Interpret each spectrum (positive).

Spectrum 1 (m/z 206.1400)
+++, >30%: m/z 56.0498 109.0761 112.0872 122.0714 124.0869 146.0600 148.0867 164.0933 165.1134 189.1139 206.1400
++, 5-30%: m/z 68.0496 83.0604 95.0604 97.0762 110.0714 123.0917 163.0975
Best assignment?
Tentative composition C10H16N5+. (p = 0.80). RT 4.7 min.
Peak assignments: 206.1400 C10H16N5+ precursor | 189.1139 C10H13N4+ (loss of NH3) | 165.1134 C8H13N4+ (loss of C2H3N) | 164.0933 C7H10N5+ (loss of C3H6) | 163.0975 C8H11N4+ (loss of C2H5N) | 148.0867 C8H10N3+ (loss of C2H6N2) | 124.0869 C6H10N3+ (loss of C4H6N2) | 123.0917 C7H11N2+ (loss of C3H5N3) | 122.0714 C6H8N3+ (loss of C4H8N2) | 112.0872 C5H10N3+ (loss of C5H6N2) | 110.0714 C5H8N3+ (loss of C5H8N2) | 109.0761 C6H9N2+ (loss of C4H7N3) | 97.0762 C5H9N2+ | 95.0604 C5H7N2+ | 83.0604 C4H7N2+ | 68.0496 C4H6N+ | 56.0498 C3H6N+

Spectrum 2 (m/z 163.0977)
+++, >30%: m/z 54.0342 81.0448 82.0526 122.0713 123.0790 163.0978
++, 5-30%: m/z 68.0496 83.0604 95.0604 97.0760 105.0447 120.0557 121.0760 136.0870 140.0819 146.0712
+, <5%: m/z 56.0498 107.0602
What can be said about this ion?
Composition C8H11N4+; not identified further. (p = 1.00). RT 4.7 min.
Peak assignments: 163.0978 C8H11N4+ precursor | 146.0712 C8H8N3+ (loss of NH3) | 136.0870 C7H10N3+ (loss of HCN) | 123.0790 C6H9N3+• | 122.0713 C6H8N3+ (loss of C2H3N) | 121.0760 C7H9N2+ (loss of CH2N2) | 120.0557 C6H6N3+ (loss of C2H5N) | 107.0602 C6H7N2+ (loss of C2H4N2) | 105.0447 C6H5N2+ (loss of C2H6N2) | 97.0760 C5H9N2+ (loss of C3H2N2) | 95.0604 C5H7N2+ (loss of C3H4N2) | 83.0604 C4H7N2+ (loss of C4H4N2) | 81.0448 C4H5N2+ (loss of C4H6N2) | 68.0496 C4H6N+ (loss of C4H5N3) | 56.0498 C3H6N+ | 54.0342 C3H4N+

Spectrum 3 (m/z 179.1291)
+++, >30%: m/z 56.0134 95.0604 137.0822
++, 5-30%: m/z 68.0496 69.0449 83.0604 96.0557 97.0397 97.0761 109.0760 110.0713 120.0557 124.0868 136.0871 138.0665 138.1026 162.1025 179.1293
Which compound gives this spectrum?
Composition C9H15N4+; not identified further. (p = 1.00). RT 4.8 min.
Peak assignments: 179.1293 C9H15N4+ precursor | 162.1025 C9H12N3+ (loss of NH3) | 138.1026 C7H12N3+ (loss of C2H3N) | 137.0822 C6H9N4+ (loss of C3H6) | 136.0871 C7H10N3+ (loss of C2H5N) | 124.0868 C6H10N3+ (loss of C3H5N) | 120.0557 C6H6N3+ (loss of C3H9N) | 110.0713 C5H8N3+ (loss of C4H7N) | 109.0760 C6H9N2+ (loss of C3H6N2) | 97.0761 C5H9N2+ (loss of C4H6N2) | 96.0557 C4H6N3+ (loss of C5H9N) | 95.0604 C5H7N2+ (loss of C4H8N2) | 83.0604 C4H7N2+ (loss of C5H8N2) | 69.0449 C3H5N2+ | 68.0496 C4H6N+

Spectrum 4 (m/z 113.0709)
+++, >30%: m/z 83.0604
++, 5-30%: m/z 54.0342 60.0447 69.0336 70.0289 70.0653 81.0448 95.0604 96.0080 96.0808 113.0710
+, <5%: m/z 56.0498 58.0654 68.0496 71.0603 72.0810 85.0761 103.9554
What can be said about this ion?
Composition C5H9N2O+; not identified further. (p = 1.00). RT 4.8 min.
Peak assignments: 113.0710 C5H9N2O+ precursor | 95.0604 C5H7N2+ (loss of H2O) | 83.0604 C4H7N2+ (loss of CH2O) | 81.0448 C4H5N2+ (loss of CH4O) | 70.0653 C4H8N+ (loss of HNCO) | 70.0289 C3H4NO+ (loss of C2H5N) | 69.0336 C4H5O+ (loss of CH4N2) | 60.0447 C2H6NO+ (loss of C3H3N) | 56.0498 C3H6N+ (loss of C2H3NO) | 54.0342 C3H4N+ (loss of C2H5NO)

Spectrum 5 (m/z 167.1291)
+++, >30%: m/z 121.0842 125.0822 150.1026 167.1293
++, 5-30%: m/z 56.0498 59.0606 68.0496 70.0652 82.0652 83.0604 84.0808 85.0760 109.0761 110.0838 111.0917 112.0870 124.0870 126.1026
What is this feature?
Composition C8H15N4+; not identified further. (p = 0.98). RT 4.8 min.
Peak assignments: 167.1293 C8H15N4+ precursor | 150.1026 C8H12N3+ (loss of NH3) | 126.1026 C6H12N3+ (loss of C2H3N) | 125.0822 C5H9N4+ (loss of C3H6) | 124.0870 C6H10N3+ (loss of C2H5N) | 112.0870 C5H10N3+ (loss of C3H5N) | 111.0917 C6H11N2+ (loss of C2H4N2) | 109.0761 C6H9N2+ (loss of C2H6N2) | 85.0760 C4H9N2+ (loss of C4H6N2) | 84.0808 C5H10N+ (loss of C3H5N3) | 83.0604 C4H7N2+ (loss of C4H8N2) | 82.0652 C5H8N+ (loss of C3H7N3) | 70.0652 C4H8N+ (loss of C4H7N3) | 68.0496 C4H6N+ (loss of C4H9N3) | 59.0606 C2H7N2+ | 56.0498 C3H6N+

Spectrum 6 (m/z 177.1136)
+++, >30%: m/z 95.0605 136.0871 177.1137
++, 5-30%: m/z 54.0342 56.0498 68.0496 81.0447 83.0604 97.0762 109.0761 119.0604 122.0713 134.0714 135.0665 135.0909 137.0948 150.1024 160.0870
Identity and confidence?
Composition C9H13N4+; not identified further. (p = 1.00). RT 4.8 min.
Peak assignments: 177.1137 C9H13N4+ precursor | 160.0870 C9H10N3+ (loss of NH3) | 150.1024 C8H12N3+ (loss of HCN) | 137.0948 C7H11N3+• | 136.0871 C7H10N3+ (loss of C2H3N) | 135.0909 C8H11N2+ (loss of CH2N2) | 135.0665 C6H7N4+ (loss of C3H6) | 134.0714 C7H8N3+ (loss of C2H5N) | 122.0713 C6H8N3+ (loss of C3H5N) | 119.0604 C7H7N2+ (loss of C2H6N2) | 109.0761 C6H9N2+ (loss of C3H4N2) | 97.0762 C5H9N2+ (loss of C4H4N2) | 95.0605 C5H7N2+ (loss of C4H6N2) | 83.0604 C4H7N2+ (loss of C5H6N2) | 81.0447 C4H5N2+ (loss of C5H8N2) | 68.0496 C4H6N+ | 56.0498 C3H6N+ | 54.0342 C3H4N+

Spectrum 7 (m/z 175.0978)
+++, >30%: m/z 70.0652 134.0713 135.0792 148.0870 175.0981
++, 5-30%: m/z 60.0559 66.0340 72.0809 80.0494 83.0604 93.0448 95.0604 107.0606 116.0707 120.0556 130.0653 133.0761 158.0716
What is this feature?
Composition C9H11N4+; not identified further. (p = 0.99). RT 4.9 min.
Peak assignments: 175.0981 C9H11N4+ precursor | 158.0716 C9H8N3+ (loss of NH3) | 148.0870 C8H10N3+ (loss of HCN) | 135.0792 C7H9N3+• | 134.0713 C7H8N3+ (loss of C2H3N) | 133.0761 C8H9N2+ (loss of CH2N2) | 120.0556 C6H6N3+ (loss of C3H5N) | 107.0606 C6H7N2+ (loss of C3H4N2) | 95.0604 C5H7N2+ (loss of C4H4N2) | 93.0448 C5H5N2+ (loss of C4H6N2) | 83.0604 C4H7N2+ (loss of C5H4N2) | 80.0494 C5H6N+ (loss of C4H5N3) | 70.0652 C4H8N+ | 66.0340 C4H4N+

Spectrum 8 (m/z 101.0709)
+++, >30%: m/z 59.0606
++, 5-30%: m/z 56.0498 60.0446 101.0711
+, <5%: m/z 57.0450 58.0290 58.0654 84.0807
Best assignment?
C4H9N2O+; most likely C4H8N2O as [M+H]+. No structure assigned. Class: Carboxylic acids and derivatives. (p = 0.81). RT 5.0 min.
Ranked candidates for C4H8N2O [M+H]+: N-(1-aminoethylidene)acetamide, CC(=O)N=C(C)N (20%) | N-(methyliminomethyl)acetamide, CN=CNC(C)=O (5%) | something else (75%)
Peak assignments: 101.0711 C4H9N2O+ precursor | 60.0446 C2H6NO+ (loss of C2H3N) | 59.0606 C2H7N2+ (loss of C2H2O) | 56.0498 C3H6N+ (loss of CH3NO)

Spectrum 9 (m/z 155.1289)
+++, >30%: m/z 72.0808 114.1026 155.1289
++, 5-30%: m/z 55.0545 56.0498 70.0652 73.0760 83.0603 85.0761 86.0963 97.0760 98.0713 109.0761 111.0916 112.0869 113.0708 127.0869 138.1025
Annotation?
Composition C7H15N4+; not identified further. (p = 1.00). RT 5.0 min.
Peak assignments: 155.1289 C7H15N4+ precursor | 138.1025 C7H12N3+ (loss of NH3) | 114.1026 C5H12N3+ (loss of C2H3N) | 112.0869 C5H10N3+ (loss of C2H5N) | 111.0916 C6H11N2+ (loss of CH4N2) | 109.0761 C6H9N2+ (loss of CH6N2) | 98.0713 C4H8N3+ (loss of C3H7N) | 97.0760 C5H9N2+ (loss of C2H6N2) | 86.0963 C5H12N+ (loss of C2H3N3) | 85.0761 C4H9N2+ (loss of C3H6N2) | 83.0603 C4H7N2+ (loss of C3H8N2) | 73.0760 C3H9N2+ (loss of C4H6N2) | 72.0808 C4H10N+ (loss of C3H5N3) | 70.0652 C4H8N+ (loss of C3H7N3) | 56.0498 C3H6N+ (loss of C4H9N3) | 55.0545 C4H7+

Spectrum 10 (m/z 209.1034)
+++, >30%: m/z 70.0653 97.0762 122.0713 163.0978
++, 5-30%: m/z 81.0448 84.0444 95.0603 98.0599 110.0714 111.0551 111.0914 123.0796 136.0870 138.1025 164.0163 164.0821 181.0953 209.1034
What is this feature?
Composition C9H13N4O2+; not identified further. Class: Carboxylic acids and derivatives. (p = 0.99). RT 5.0 min.
Ranked candidates for C9H14N4O3 [M+H-H2O]+: Carnosine, NCCC(=O)NC(Cc1cnc[nH]1)C(=O)O (22%) | something else (78%)
Peak assignments: 209.1034 C9H13N4O2+ precursor | 164.0821 C8H10N3O+ (loss of CH3NO) | 163.0978 C8H11N4+ (loss of CH2O2) | 138.1025 C7H12N3+ (loss of C2HNO2) | 136.0870 C7H10N3+ (loss of C2H3NO2) | 122.0713 C6H8N3+ (loss of C3H5NO2) | 111.0914 C6H11N2+ (loss of C3H2N2O2) | 111.0551 C5H7N2O+ (loss of C4H6N2O) | 110.0714 C5H8N3+ (loss of C4H5NO2) | 98.0599 C5H8NO+ | 97.0762 C5H9N2+ | 95.0603 C5H7N2+ | 84.0444 C4H6NO+ | 81.0448 C4H5N2+ | 70.0653 C4H8N+

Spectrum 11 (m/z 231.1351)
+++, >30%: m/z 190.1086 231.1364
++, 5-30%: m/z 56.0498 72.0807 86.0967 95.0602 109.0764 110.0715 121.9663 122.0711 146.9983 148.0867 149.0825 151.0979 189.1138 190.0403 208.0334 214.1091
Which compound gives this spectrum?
Composition C11H15N6+; not identified further. This ion alone may not settle the call. (p = 0.96). RT 5.0 min.
Peak assignments: 231.1364 C11H15N6+ precursor | 214.1091 C11H12N5+ (loss of NH3) | 190.1086 C9H12N5+ (loss of C2H3N) | 189.1138 C10H13N4+ (loss of CH2N2) | 151.0979 C7H11N4+ (loss of C4H4N2) | 149.0825 C7H9N4+ (loss of C4H6N2) | 148.0867 C8H10N3+ (loss of C3H5N3) | 122.0711 C6H8N3+ | 110.0715 C5H8N3+ | 109.0764 C6H9N2+ | 95.0602 C5H7N2+ | 86.0967 C5H12N+ | 72.0807 C4H10N+ | 56.0498 C3H6N+

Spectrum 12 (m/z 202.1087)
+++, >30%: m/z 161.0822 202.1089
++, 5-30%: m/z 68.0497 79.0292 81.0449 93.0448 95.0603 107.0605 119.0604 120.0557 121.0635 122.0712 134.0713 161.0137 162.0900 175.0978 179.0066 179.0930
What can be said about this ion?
Composition C10H12N5+; not identified further. (p = 0.99). RT 5.0 min.
Peak assignments: 202.1089 C10H12N5+ precursor | 175.0978 C9H11N4+ (loss of HCN) | 162.0900 C8H10N4+• | 161.0822 C8H9N4+ (loss of C2H3N) | 134.0713 C7H8N3+ (loss of C3H4N2) | 122.0712 C6H8N3+ (loss of C4H4N2) | 120.0557 C6H6N3+ (loss of C4H6N2) | 119.0604 C7H7N2+ (loss of C3H5N3) | 107.0605 C6H7N2+ (loss of C4H5N3) | 95.0603 C5H7N2+ | 93.0448 C5H5N2+ | 81.0449 C4H5N2+ | 79.0292 C4H3N2+ | 68.0497 C4H6N+

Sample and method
Species: Mus musculus
MS platform: Q Exactive
Preparation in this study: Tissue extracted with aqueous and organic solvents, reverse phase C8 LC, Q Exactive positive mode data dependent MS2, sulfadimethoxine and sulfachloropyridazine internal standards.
Material: small intestine contents
Time: 12 days post infection
Method: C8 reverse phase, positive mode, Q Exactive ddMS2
Treatment: uninfected control
Study: Mice GIMap Small-Intestine Positive
